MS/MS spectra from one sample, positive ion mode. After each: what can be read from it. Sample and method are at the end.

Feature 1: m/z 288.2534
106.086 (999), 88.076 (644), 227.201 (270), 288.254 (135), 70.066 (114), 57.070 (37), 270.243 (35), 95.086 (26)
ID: Neutral formula C16H33NO3 ([M+H]+); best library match Lauryl diethanolamide, SMILES CCCCCCCCCCCC(=O)N(CCO)CCO. Branching and double-bond position are not determined by this spectrum. Retention time: 5.6 min.
Assigned peaks: 57.070 C4H9+; 70.066 C4H8N+; 88.076 C4H10NO+; 95.086 C7H11+ (C9H23NO3 lost); 106.086 C4H12NO2+ (C12H22O lost); 227.201 C14H27O2+ (C2H7NO lost); 270.243 C16H32NO2+ (H2O lost); 288.254 C16H34NO3+ (precursor)

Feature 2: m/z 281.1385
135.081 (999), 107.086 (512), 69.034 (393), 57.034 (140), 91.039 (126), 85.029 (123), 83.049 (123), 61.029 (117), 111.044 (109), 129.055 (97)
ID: The ion is C15H21O5+. Estimated probability 1.00. Retention time: 5.6 min.
Assigned peaks: 57.034 C3H5O+; 61.029 C2H5O2+; 69.034 C4H5O+; 83.049 C5H7O+ (C10H14O4 lost); 85.029 C4H5O2+ (C11H16O3 lost); 91.039 C3H7O3+ (C12H14O2 lost); 107.086 C8H11+ (C7H10O5 lost); 111.044 C6H7O2+ (C9H14O3 lost); 129.055 C6H9O3+ (C9H12O2 lost); 135.081 C9H11O+ (C6H10O4 lost)
Candidates for C15H22O6 [M+H-H2O]+, with the chance of each: Cc1ccc(C2OC(CO)C(O)C(C(O)CO)O2)cc1C, p=0.27; Cc1ccc(C2OCC(O)C(C(O)C(O)CO)O2)cc1C, p=0.09; Cc1ccc(C2OCC(O)C(C(O)C(O)CO)O2)c(C)c1, p=0.07; not listed, p=0.57

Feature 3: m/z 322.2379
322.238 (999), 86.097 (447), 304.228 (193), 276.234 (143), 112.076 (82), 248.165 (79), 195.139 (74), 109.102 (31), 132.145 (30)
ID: The ion is C19H32NO3+. Estimated probability 0.97. Retention time: 5.7 min.
Assigned peaks: 86.097 C5H12N+; 112.076 C6H10NO+; 195.139 C12H19O2+ (C7H13NO lost); 248.165 C15H22NO2+ (C4H10O lost); 304.228 C19H30NO2+ (H2O lost); 322.238 C19H32NO3+ (precursor)
Candidates for C19H31NO3 [M+H]+, with the chance of each: CC(C)CNCC1C(=O)OC2CC3(C)CCCC(C)C34OC4C21, p=0.16; 3,5-ditert-butyl-5-(2-oxo-2-piperidin-1-ylethyl)furan-2-one, CC(C)(C)C1=CC(CC(=O)N2CCCCC2)(C(C)(C)C)OC1=O, p=0.04; not listed, p=0.80

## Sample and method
Source given for the study: environmental samples
Instrument: Q Exactive
This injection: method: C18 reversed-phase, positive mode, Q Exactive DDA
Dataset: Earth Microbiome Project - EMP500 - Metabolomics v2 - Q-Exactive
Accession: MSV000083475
